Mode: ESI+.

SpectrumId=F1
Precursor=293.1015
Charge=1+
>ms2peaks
257.0802 ... 100.00 [C15H13O4+ (2 H2O lost)], 175.1113 ... 61.57, 275.0908 ... 32.20 [C15H15O5+ (H2O lost)], 229.0854 ... 25.68 [C14H13O3+ (CH2O2 + H2O lost)], 258.0837 ... 8.56, 201.0906 ... 7.06 [C13H13O2+ (C2H4O4 lost)], 239.0697 ... 6.12 [C15H11O3+ (3 H2O lost)], 213.0904 ... 5.71 [C14H13O2+ (CH4O4 lost)],
275.2007 ... 5.26, 231.1010 ... 4.41 [C14H15O3+ (CH2O3 lost)], 211.0751 ... 3.56 [C14H11O2+ (CH6O4 lost)], 276.0942 ... 2.92, 198.0670 ... 2.79, 81.0697 ... 2.78, 69.0334 ... 2.76 [C4H5O+], 203.1061 ... 2.74 [C13H15O2+ (C2H2O4 lost)],
91.0540 ... 2.73, 197.0596 ... 2.69 [C13H9O2+ (C2H8O4 lost)], 151.1114 ... 2.57, 243.0645 ... 2.55, 95.0853 ... 2.53, 247.0958 ... 2.52, 105.0696 ... 2.51, 215.0700 ... 2.09 [C13H11O3+ (C2H6O3 lost)],
225.0544 ... 2.04 [C14H9O3+ (CH8O3 lost)]
$$$$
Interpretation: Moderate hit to Altenuene, CC12CC(O)C(O)C=C1c1cc(OC)cc(O)c1C(=O)O2; C15H16O6 as [M+H]+. The formula is firmer than the structure. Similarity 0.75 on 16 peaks. Elutes at 302 s.

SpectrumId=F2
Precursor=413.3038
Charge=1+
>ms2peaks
253.1946 ... 100.00 [C19H25+], 113.0958 ... 52.25 [C7H13O+], 95.0853 ... 30.44 [C7H11+], 395.2934 ... 24.80 [C27H39O2+ (H2O lost)], 413.3049 ... 16.72 [C27H41O3+ (precursor)], 271.2052 ... 14.38 [C19H27O+], 254.1981 ... 12.74, 157.1009 ... 9.39 [C12H13+],
147.1165 ... 9.07 [C11H15+], 159.1166 ... 7.82 [C12H15+], 109.1010 ... 7.58 [C8H13+], 171.1164 ... 5.96 [C13H15+], 121.1009 ... 5.88 [C9H13+], 85.0646 ... 5.68 [C5H9O+], 145.1008 ... 5.13 [C11H13+], 133.1009 ... 4.90 [C10H13+],
337.2513 ... 4.76 [C24H33O+ (C3H8O2 lost)], 396.2969 ... 4.61, 161.1322 ... 4.56 [C12H17+], 307.2047 ... 4.34, 107.0853 ... 4.31 [C8H11+], 81.0697 ... 4.18 [C6H9+], 113.0596 ... 4.14 [C6H9O2+], 67.0542 ... 4.10 [C5H7+],
105.0697 ... 4.05 [C8H9+], 197.1320 ... 3.87, 143.0852 ... 3.75, 188.0551 ... 3.49
$$$$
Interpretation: The ion is C27H41O3+. Confidence 1.00. Elutes at 303 s.

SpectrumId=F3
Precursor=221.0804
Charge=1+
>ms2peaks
221.0803 ... 100.00 [C12H13O4+ (precursor)], 111.0438 ... 56.10 [C6H7O2+], 69.0334 ... 33.69 [C4H5O+], 193.0856 ... 9.81 [C11H13O3+ (CO lost)], 83.0490 ... 4.78 [C5H7O+], 191.0699 ... 4.56 [C11H11O3+ (CH2O lost)], 181.0855 ... 4.48, 165.0542 ... 4.14 [C9H9O3+ (C3H4O lost)],
177.0543 ... 4.06 [C10H9O3+ (C2H4O lost)], 137.0231 ... 3.41 [C7H5O3+ (C5H8O lost)], 175.0751 ... 2.29 [C11H11O2+ (CH2O2 lost)], 163.0749 ... 2.12, 179.0698 ... 2.04, 68.9970 ... 1.60, 112.0471 ... 1.59, 149.0594 ... 1.50,
137.0595 ... 1.40, 109.0282 ... 1.36, 85.0645 ... 1.32, 155.0334 ... 1.31, 127.0387 ... 1.26, 147.0801 ... 1.22, 165.0907 ... 1.21
$$$$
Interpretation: The ion is C12H13O4+. Confidence 0.99. Elutes at 302 s.

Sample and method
Source: Alternaria
Mass spectrometer: Q Exactive
Time: 3 weeks
Material: fungal culture extract
Method: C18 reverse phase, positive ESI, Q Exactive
Extract: ethyl acetate
Project: Chemical and Genetic Fungal Diversity
